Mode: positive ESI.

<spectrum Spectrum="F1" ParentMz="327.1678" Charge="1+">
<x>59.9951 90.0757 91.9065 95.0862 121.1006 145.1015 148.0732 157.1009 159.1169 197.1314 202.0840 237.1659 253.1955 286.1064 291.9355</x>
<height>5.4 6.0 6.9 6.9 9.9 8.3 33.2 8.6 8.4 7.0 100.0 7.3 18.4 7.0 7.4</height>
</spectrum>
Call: Ion formula C17H24N2NaO3+; adduct and structure open. This ion alone may not settle the call. Retention time: 3.7 min.
Peak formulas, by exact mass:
95.0862: C7H11+
121.1006: C9H13+
145.1015: C11H13+
148.0732: C7H11NNaO+
157.1009: C12H13+
159.1169: C12H15+
202.0840: C10H13NNaO2+

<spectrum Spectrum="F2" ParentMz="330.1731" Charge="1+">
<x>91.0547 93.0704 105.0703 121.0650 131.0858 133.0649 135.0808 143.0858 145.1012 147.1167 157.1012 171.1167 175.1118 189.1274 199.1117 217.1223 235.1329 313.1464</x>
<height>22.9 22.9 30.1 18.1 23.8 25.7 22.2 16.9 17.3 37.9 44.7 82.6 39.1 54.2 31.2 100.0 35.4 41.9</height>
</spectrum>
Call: Ion formula C16H28NO4S+; adduct and structure open. Retention time: 3.6 min.
Peak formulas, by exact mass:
91.0547: C7H7+
93.0704: C7H9+
105.0703: C8H9+
121.0650: C8H9O+
131.0858: C10H11+
133.0649: C9H9O+
135.0808: C9H11O+
143.0858: C11H11+
145.1012: C11H13+
147.1167: C11H15+
157.1012: C12H13+
171.1167: C13H15+
175.1118: C12H15O+
189.1274: C13H17O+
199.1117: C14H15O+
217.1223: C14H17O2+
235.1329: C14H19O3+ (C2H9NOS lost)

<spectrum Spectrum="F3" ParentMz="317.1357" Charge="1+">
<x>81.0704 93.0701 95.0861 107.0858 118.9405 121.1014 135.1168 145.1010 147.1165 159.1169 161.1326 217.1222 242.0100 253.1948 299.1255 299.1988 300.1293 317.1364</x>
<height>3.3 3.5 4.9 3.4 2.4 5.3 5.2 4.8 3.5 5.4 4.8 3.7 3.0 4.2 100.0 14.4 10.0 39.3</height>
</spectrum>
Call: Ion C16H22NaO5+, likely [M+Na]+ of C16H22O5; structure open. Retention time: 3.7 min.
Peak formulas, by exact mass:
95.0861: C7H11+
121.1014: C9H13+
135.1168: C10H15+
145.1010: C11H13+
159.1169: C12H15+
161.1326: C12H17+
299.1255: C16H20NaO4+ (H2O lost)
317.1364: C16H22NaO5+ precursor

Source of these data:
Species: Rattus norvegicus
MS platform: Q Exactive
Strain: Sprague Dawley
Latitude and longitude as deposited: 42.06 N, 87.67 W
Material: feces
Method: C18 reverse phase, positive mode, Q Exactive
Sleep: ad libitum
Time: time point 3
Extract: methanol-water methanol-water (1:1)
Treatment: prebiotic diet (GOS and polydextrose)
Title: ONR Primary - Stool and Plasma
